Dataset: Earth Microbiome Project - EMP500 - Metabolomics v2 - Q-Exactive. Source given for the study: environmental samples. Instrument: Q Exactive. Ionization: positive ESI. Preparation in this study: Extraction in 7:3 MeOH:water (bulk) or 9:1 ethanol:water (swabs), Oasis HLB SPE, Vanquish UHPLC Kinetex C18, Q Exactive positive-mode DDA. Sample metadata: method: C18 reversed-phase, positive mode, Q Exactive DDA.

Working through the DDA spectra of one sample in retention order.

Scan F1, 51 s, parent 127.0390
127.0390:100[precursor] 99.0441:16[C5H7O2+ (CO lost)] 109.0285:13[C6H5O2+ (H2O lost)] 71.0495:12[C4H7O+ (C2O2 lost)] 81.0337:11[C5H5O+ (CH2O2 lost)] 55.0184:8[C3H3O+ (C3H4O2 lost)] 81.0701:6 53.0391:5[C4H5+ (C2H2O3 lost)] 109.0649:5 85.0650:4 67.9351:3 57.0339:3[C3H5O+ (C3H2O2 lost)] 69.0338:3[C4H5O+ (C2H2O2 lost)] 85.0285:2[C4H5O2+ (C2H2O lost)] 84.9598:2 55.0547:2[C4H7+ (C2O3 lost)] 83.0497:1[C5H7O+ (CO2 lost)] 79.0546:1
Assignment: Ion formula C6H7O3+; adduct and structure open. Likely class: Pyrans.

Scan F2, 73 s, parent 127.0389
127.0390:100[precursor] 99.0442:18[C5H7O2+ (CO lost)] 109.0285:14[C6H5O2+ (H2O lost)] 71.0495:13[C4H7O+ (C2O2 lost)] 81.0337:11[C5H5O+ (CH2O2 lost)] 55.0184:10[C3H3O+ (C3H4O2 lost)] 53.0391:8[C4H5+ (C2H2O3 lost)] 81.0700:5 69.0339:4[C4H5O+ (C2H2O2 lost)] 57.0340:3[C3H5O+ (C3H2O2 lost)] 109.0648:3 67.9352:3 84.9598:2 109.1014:2 56.9653:2 85.0286:2[C4H5O2+ (C2H2O lost)] 79.0544:2 83.0494:2[C5H7O+ (CO2 lost)]
Assignment: Ion formula C6H7O3+; adduct and structure open.

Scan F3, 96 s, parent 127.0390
127.0390:100[precursor] 99.0441:18[C5H7O2+ (CO lost)] 109.0284:14[C6H5O2+ (H2O lost)] 71.0494:13[C4H7O+ (C2O2 lost)] 81.0337:11[C5H5O+ (CH2O2 lost)] 55.0184:7[C3H3O+ (C3H4O2 lost)] 53.0391:5[C4H5+ (C2H2O3 lost)] 81.0700:4 67.9353:4 69.0339:3[C4H5O+ (C2H2O2 lost)] 57.0340:3[C3H5O+ (C3H2O2 lost)] 109.0649:3 85.0285:2[C4H5O2+ (C2H2O lost)] 85.9630:2 83.0493:2[C5H7O+ (CO2 lost)] 84.9598:2 55.0547:2[C4H7+ (C2O3 lost)] 79.0545:1
Assignment: Ion formula C6H7O3+; adduct and structure open. Likely class: Pyrans.

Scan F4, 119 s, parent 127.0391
127.0390:100[precursor] 99.0441:16[C5H7O2+ (CO lost)] 71.0495:14[C4H7O+ (C2O2 lost)] 109.0286:13[C6H5O2+ (H2O lost)] 81.0337:11[C5H5O+ (CH2O2 lost)] 81.0700:10 55.0184:9[C3H3O+ (C3H4O2 lost)] 109.0648:7 53.0392:5[C4H5+ (C2H2O3 lost)] 67.9352:4 69.0338:3[C4H5O+ (C2H2O2 lost)] 57.0340:3[C3H5O+ (C3H2O2 lost)] 99.0804:3 85.0649:3 109.1012:3 84.9599:3 83.0857:3 56.9652:2
Assignment: Ion formula C6H7O3+; adduct and structure open.

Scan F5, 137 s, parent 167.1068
107.0856:100[C8H11+ (C2H4O2 lost)] 109.0649:52[C7H9O+ (C3H6O lost)] 167.1067:34[precursor] 121.1012:32 149.0961:32[C10H13O+ (H2O lost)] 84.9599:19 79.0545:14[C6H7+ (C4H8O2 lost)] 93.0700:14[C7H9+ (C3H6O2 lost)] 123.0803:12[C8H11O+ (C2H4O lost)] 131.0856:11 105.0701:10[C8H9+ (C2H6O2 lost)] 125.0960:9[C8H13O+ (C2H2O lost)] 81.0701:8[C6H9+ (C4H6O2 lost)] 91.0542:7[C7H7+ (C3H8O2 lost)] 83.0494:6[C5H7O+ (C5H8O lost)] 139.1118:6[C9H15O+ (CO lost)] 95.0854:5[C7H11+ (C3H4O2 lost)] 125.0602:4[C7H9O2+ (C3H6 lost)]
Assignment: Ion formula C10H15O2+; adduct and structure open.

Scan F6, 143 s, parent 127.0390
127.0390:100[precursor] 71.0495:17[C4H7O+ (C2O2 lost)] 99.0441:16[C5H7O2+ (CO lost)] 109.0284:12[C6H5O2+ (H2O lost)] 81.0700:10 55.0184:9[C3H3O+ (C3H4O2 lost)] 81.0336:8[C5H5O+ (CH2O2 lost)] 53.0391:6[C4H5+ (C2H2O3 lost)] 109.0647:6 109.1014:6 57.0340:5[C3H5O+ (C3H2O2 lost)] 83.0494:5[C5H7O+ (CO2 lost)] 69.0338:4[C4H5O+ (C2H2O2 lost)] 85.0650:3 99.0804:3 67.0546:3 69.0702:3 85.0285:3[C4H5O2+ (C2H2O lost)]
Assignment: Ion formula C6H7O3+; adduct and structure open.

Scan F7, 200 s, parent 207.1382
207.1380:100[precursor] 189.1276:42[C13H17O+ (H2O lost)] 149.0962:31[C10H13O+ (C3H6O lost)] 147.1170:27 119.0857:25[C9H11+ (C4H8O2 lost)] 161.1328:25 123.0806:24[C8H11O+ (C5H8O lost)] 105.0700:17[C8H9+] 107.0856:15[C8H11+] 161.0962:15[C11H13O+ (C2H6O lost)] 151.0756:14[C9H11O2+ (C4H8 lost)] 133.1014:13 171.1170:10 121.1014:10 147.0806:10[C10H11O+ (C3H8O lost)] 109.0648:9[C7H9O+ (C6H10O lost)] 95.0856:9[C7H11+] 165.1271:8[C11H17O+ (C2H2O lost)]
Assignment: Likely formula C13H18O2 ([M+H]+, ion C13H19O2+).
Chance of each structure for C13H18O2 [M+H]+: 7% 4-Oxo-b-ionone, CC(=O)C=CC1=C(C)C(=O)CCC1(C)C; 6% CC1=CCC2(O1)C(C)=CC(=O)CC2(C)C; 5% 3,5,5-trimethyl-4-[(E)-3-oxobut-1-enyl]cyclohex-3-en-1-one, CC(=O)C=CC1=C(C)CC(=O)CC1(C)C; 82% not listed

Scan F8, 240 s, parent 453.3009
113.0598:100[C6H9O2+] 453.3021:75[precursor] 435.2907:44[C29H39O3+ (H2O lost)] 145.1012:41 159.1169:39 107.0856:38[C8H11+] 119.0856:36[C9H11+] 173.1327:33 99.0806:33[C6H11O+] 95.0856:32[C7H11+] 157.1014:30 171.1168:27 133.1012:27 105.0701:26[C8H9+] 121.1013:25 131.0855:23 201.1273:23[C14H17O+] 93.0700:23[C7H9+]
Assignment: Ion formula C29H41O4+; adduct and structure open.

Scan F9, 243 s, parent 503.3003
503.3002:100[precursor] 467.2795:53[C29H39O5+ (2 H2O lost)] 449.2686:29[C29H37O4+ (3 H2O lost)] 437.2681:23[C28H37O4+ (CH6O3 lost)] 159.1170:21 201.1275:20[C14H17O+] 485.2884:17 145.1012:16 119.0852:15[C9H11+] 431.2587:15[C29H35O3+ (H8O4 lost)] 157.1008:14 173.1324:14 175.1119:13[C12H15O+] 187.1120:13[C13H15O+] 419.2584:13[C28H35O3+ (CH8O4 lost)] 189.1273:12[C13H17O+] 161.0959:11[C11H13O+] 105.0700:11[C8H9+]
Assignment: Ion formula C29H43O7+; adduct and structure open.

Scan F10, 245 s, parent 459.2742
107.0854:100[C8H11+] 119.0857:89[C9H11+] 189.1275:85[C13H17O+] 145.1013:71 95.0856:68[C7H11+] 171.1168:68 159.1171:66 81.0700:64[C6H9+] 93.0699:64[C7H9+] 109.1012:62[C8H13+] 173.1328:60 133.1013:60 157.1014:57 123.0806:55[C8H11O+] 181.1219:54[C11H17O2+] 147.1171:52 121.1010:51 105.0700:49[C8H9+]
Assignment: Tentative composition C27H39O6+.

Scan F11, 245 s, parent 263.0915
263.0915:100[precursor] 205.0859:50[C12H13O3+ (C2H2O2 lost)] 165.0547:31[C9H9O3+ (C5H6O2 lost)] 177.0910:14[C11H13O2+ (C3H2O3 lost)] 190.0624:4 174.0675:2
Assignment: Ion formula C14H15O5+; adduct and structure open.

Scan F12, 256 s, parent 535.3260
535.3281:100[precursor] 499.3063:56[C30H43O6+ (2 H2O lost)] 517.3169:35[C30H45O7+ (H2O lost)] 481.2951:34[C30H41O5+ (3 H2O lost)] 175.1122:31[C12H15O+] 159.1170:30 145.1013:29 189.1639:24[C14H21+] 119.0856:24[C9H11+] 175.1483:22[C13H19+] 451.2849:20[C29H39O4+ (CH8O4 lost)] 187.1487:19[C14H19+] 173.1326:18 157.1013:17 171.1168:16 189.1275:14[C13H17O+] 105.0700:13[C8H9+] 187.1120:13[C13H15O+]
Assignment: Likely formula C30H46O8 ([M+H]+, ion C30H47O8+).

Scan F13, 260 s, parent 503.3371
455.3155:100[C29H43O4+ (CH4O2 lost)] 187.1481:21[C14H19+] 119.0856:19[C9H11+] 145.1013:17 199.1481:16[C15H19+] 203.1432:16[C14H19O+] 173.1326:16 159.1168:15 95.0856:13[C7H11+] 107.0856:13[C8H11+] 185.1324:13[C14H17+] 201.1638:12[C15H21+] 133.1011:11 121.1012:11 175.1483:10[C13H19+] 161.1326:10 147.1168:10 421.3122:9
Assignment: Ion formula C30H47O6+; adduct and structure open.

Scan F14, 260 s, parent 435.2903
435.2873:100[precursor] 417.2783:35[C29H37O2+ (H2O lost)] 119.0858:27[C9H11+] 95.0857:26[C7H11+] 145.1013:25 159.1168:24 201.1266:24[C14H17O+] 173.1334:22 131.0858:22 157.1015:22 107.0854:22[C8H11+] 185.1321:21[C14H17+] 133.1011:20 121.1011:20 215.1437:19[C15H19O+] 143.0858:18[C11H11+] 199.1115:17[C14H15O+] 105.0699:17[C8H9+]
Assignment: Ion formula C29H39O3+; adduct and structure open.

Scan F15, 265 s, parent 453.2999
453.2999:100[precursor] 99.0805:63[C6H11O+] 145.1012:55 113.0598:54[C6H9O2+] 119.0856:54[C9H11+] 173.1324:49 107.0856:43[C8H11+] 133.1010:42 159.1170:40 435.2897:39[C29H39O3+ (H2O lost)] 95.0855:37[C7H11+] 171.1168:33 121.1012:32 105.0699:30[C8H9+] 187.1482:29[C14H19+] 185.1326:29[C14H17+] 131.0854:28 157.1011:28
Assignment: Ion formula C29H41O4+; adduct and structure open.

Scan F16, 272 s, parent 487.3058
487.3050:100[precursor] 451.2835:26[C29H39O4+ (2 H2O lost)] 173.1326:22 119.0856:20[C9H11+] 433.2736:17[C29H37O3+ (3 H2O lost)] 201.1274:17[C14H17O+] 159.1169:16 107.0856:15[C8H11+] 145.1013:14 133.1013:14 469.2927:13 121.1012:13 175.1119:12[C12H15O+] 135.0805:12[C9H11O+] 95.0855:11[C7H11+] 147.1169:11 421.2727:11[C28H37O3+ (CH6O3 lost)] 187.1119:11[C13H15O+]
Assignment: Ion formula C29H43O6+; adduct and structure open.

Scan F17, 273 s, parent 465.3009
465.3021:100[precursor] 119.0856:55[C9H11+] 419.2956:53[C29H39O2+ (CH2O2 lost)] 107.0856:49[C8H11+] 145.1012:49 187.1481:45[C14H19+] 95.0856:42[C7H11+] 159.1169:41 173.1326:41 121.1012:36 133.1012:35 171.1170:34 447.2928:33 157.1012:32 185.1329:29[C14H17+] 147.1167:28 201.1641:27[C15H21+] 199.1479:26[C15H19+]
Assignment: Ion formula C30H41O4+; adduct and structure open.

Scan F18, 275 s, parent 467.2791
107.0856:100[C8H11+] 421.3118:89 119.0856:82[C9H11+] 121.1012:71 173.1325:70 133.1012:65 95.0856:65[C7H11+] 145.1012:63 201.1637:62[C15H21+] 105.0699:58[C8H9+] 159.1169:55 187.1482:55[C14H19+] 175.1482:52[C13H19+] 161.1326:51 147.1170:49 199.1481:46[C15H19+] 109.1013:44[C8H13+] 171.1171:38
Assignment: Ion formula C29H39O5+; adduct and structure open.

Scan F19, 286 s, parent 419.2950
419.2944:100[precursor] 187.1481:39[C14H19+] 119.0856:27[C9H11+] 145.1011:23 185.1326:22[C14H17+] 173.1325:20 183.1169:19[C14H15+] 95.0855:18[C7H11+] 401.2832:18[C29H37O+ (H2O lost)] 159.1170:17 107.0855:17[C8H11+] 171.1168:16 157.1014:15 133.1012:15 147.1169:14 209.1328:13[C16H17+] 105.0700:13[C8H9+] 197.1323:12[C15H17+]
Assignment: Ion formula C29H39O2+; adduct and structure open.

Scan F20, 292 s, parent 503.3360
203.1431:100[C14H19O+] 175.1483:85[C13H19+] 457.3359:76 187.1484:75[C14H19+] 107.0856:70[C8H11+] 119.0856:70[C9H11+] 173.1326:70 159.1168:63 95.0856:62[C7H11+] 185.1325:62[C14H17+] 121.1013:59 133.1012:59 109.1014:59[C8H13+] 485.3343:58 503.3358:57[precursor] 145.1013:54 147.1167:51 105.0700:49[C8H9+]
Assignment: Likely formula C30H46O6 ([M+H]+, ion C30H47O6+).

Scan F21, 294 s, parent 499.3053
499.3035:100[precursor] 119.0856:14[C9H11+] 95.0855:13[C7H11+] 145.1010:13 481.2978:12 187.1486:12[C14H19+] 107.0855:12[C8H11+] 173.1325:11 133.1012:11 121.1015:11 147.1168:10 81.0703:9[C6H9+] 105.0698:9[C8H9+] 157.1008:9 453.2982:8 159.1166:8 135.0800:8[C9H11O+] 93.0699:7[C7H9+]
Assignment: Ion formula C30H43O6+; adduct and structure open.

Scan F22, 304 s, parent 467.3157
467.3173:100[precursor] 113.0598:92 107.0856:76[C8H11+] 119.0856:66[C9H11+] 159.1169:55 121.1012:49 145.1012:47 95.0855:47[C7H11+] 147.1170:45 175.1482:45[C13H19+] 161.1326:45 421.3106:42[C29H41O2+ (CH2O2 lost)] 201.1636:41[C15H21+] 133.1012:41 173.1326:40 93.0699:39[C7H9+] 105.0700:38[C8H9+] 83.0494:37[C5H7O+]
Assignment: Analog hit: enoxolone | CC1(C(=O)O)CCC2(C)CCC3(C)C(=CC(=O)C4C5(C)CCC(O)C(C)(C)C5CCC43C)C2C1 | [M+H-H2O]+ | delta +13.9793 | +O -H2. That gives C30H43O4+. Probably CH2 oxidized to a carbonyl; the site is not known. The link is tentative.

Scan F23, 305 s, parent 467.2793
107.0855:100[C8H11+] 119.0856:95[C9H11+] 113.0597:79[C6H9O2+] 95.0856:77[C7H11+] 159.1169:76 175.1481:74[C13H19+] 421.3116:70 147.1169:68 121.1012:68 161.1325:61 201.1636:59[C15H21+] 83.0493:57[C5H7O+] 133.1012:56 145.1012:55 105.0699:54[C8H9+] 187.1482:49[C14H19+] 109.1013:48[C8H13+] 173.1325:46
Assignment: Ion formula C29H39O5+; adduct and structure open.

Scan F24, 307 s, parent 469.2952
201.1638:100[C15H21+] 187.1482:94[C14H19+] 119.0856:86[C9H11+] 189.1639:76[C14H21+] 95.0856:73[C7H11+] 175.1483:70[C13H19+] 107.0856:70[C8H11+] 145.1013:68 161.1326:67 133.1013:66 121.1012:62 173.1326:59 159.1169:59 147.1168:55 199.1481:45[C15H19+] 105.0699:45[C8H9+] 203.1431:44[C14H19O+] 109.1012:40[C8H13+]
Assignment: Tentative composition C29H41O5+.

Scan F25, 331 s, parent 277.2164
277.2165:100[precursor] 93.0700:39[C7H9+] 121.1012:34 81.0701:27[C6H9+] 135.1169:27 95.0856:27[C7H11+] 107.0856:24[C8H11+] 67.0546:22[C5H7+] 79.0545:19[C6H7+] 149.1324:18[C11H17+] 109.1012:16[C8H13+] 133.1013:16 259.2057:14[C18H27O+ (H2O lost)] 69.0703:12[C5H9+] 147.1172:12 119.0855:12[C9H11+] 161.1329:12 245.1173:11
Assignment: Ion formula C18H29O2+; adduct and structure open.

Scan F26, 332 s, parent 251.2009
95.0856:100[C7H11+] 109.1012:87[C8H13+] 81.0701:85[C6H9+] 67.0546:71[C5H7+] 251.2008:67[precursor] 123.1168:30[C9H15+] 233.1902:24[C16H25O+ (H2O lost)] 121.1012:22 93.0700:20[C7H9+] 107.0856:20[C8H11+] 215.1797:17[C16H23+ (2 H2O lost)] 135.1168:17 79.0545:15[C6H7+] 133.1012:15 97.1012:15[C7H13+] 69.0703:15[C5H9+] 55.0548:14[C4H7+] 159.1168:11
Assignment: Ion formula C16H27O2+; adduct and structure open. Likely class: Fatty Acyls.

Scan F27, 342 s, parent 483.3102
483.3071:100[precursor] 119.0857:24[C9H11+] 133.1009:21 95.0857:20[C7H11+] 121.1015:19 107.0856:19[C8H11+] 437.3052:18[C29H41O3+ (CH2O2 lost)] 175.1479:17[C13H19+] 173.1327:15 187.1479:15[C14H19+] 135.1171:14 105.0700:13[C8H9+] 81.0700:12[C6H9+] 159.1169:11 109.1013:11[C8H13+] 145.1007:11 185.1328:11 439.2873:10
Assignment: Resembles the [M+H]+ spectrum of a known compound (CC1(C(=O)O)CCC2(C)CCC3(C)C(=C2C1)CC(=O)C1C2(C)CCC(=O)C(C)(C)C2CCC13C, m/z 469.3312); the precursor differs by +O -H2. Likely C30H42O5, observed as [M+H]+. The scaffold is a hypothesis.

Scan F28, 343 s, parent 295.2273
277.2166:100[C18H29O2+ (H2O lost)] 295.2271:79[precursor] 81.0701:78[C6H9+] 95.0856:65[C7H11+] 93.0700:59[C7H9+] 67.0546:58[C5H7+] 107.0856:46[C8H11+] 69.0703:46[C5H9+] 83.0858:41[C6H11+] 109.1013:39[C8H13+] 121.1011:35 135.1168:32 147.1171:31 119.0857:31[C9H11+] 55.0548:31[C4H7+] 79.0546:31[C6H7+] 97.1014:27[C7H13+] 105.0701:26[C8H9+]
Assignment: Ion formula C18H31O3+; adduct and structure open.

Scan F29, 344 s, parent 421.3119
421.3089:100[precursor] 145.1012:46 107.0856:43[C8H11+] 95.0856:41[C7H11+] 187.1488:37[C14H19+] 119.0855:36[C9H11+] 169.1013:34[C13H13+] 159.1171:33 133.1011:32 173.1330:32 81.0701:30[C6H9+] 109.1014:29[C8H13+] 161.1322:29 121.1015:27 185.1320:25[C14H17+] 147.1169:25 403.2975:25 213.1636:23[C16H21+]
Assignment: Ion formula C29H41O2+; adduct and structure open.
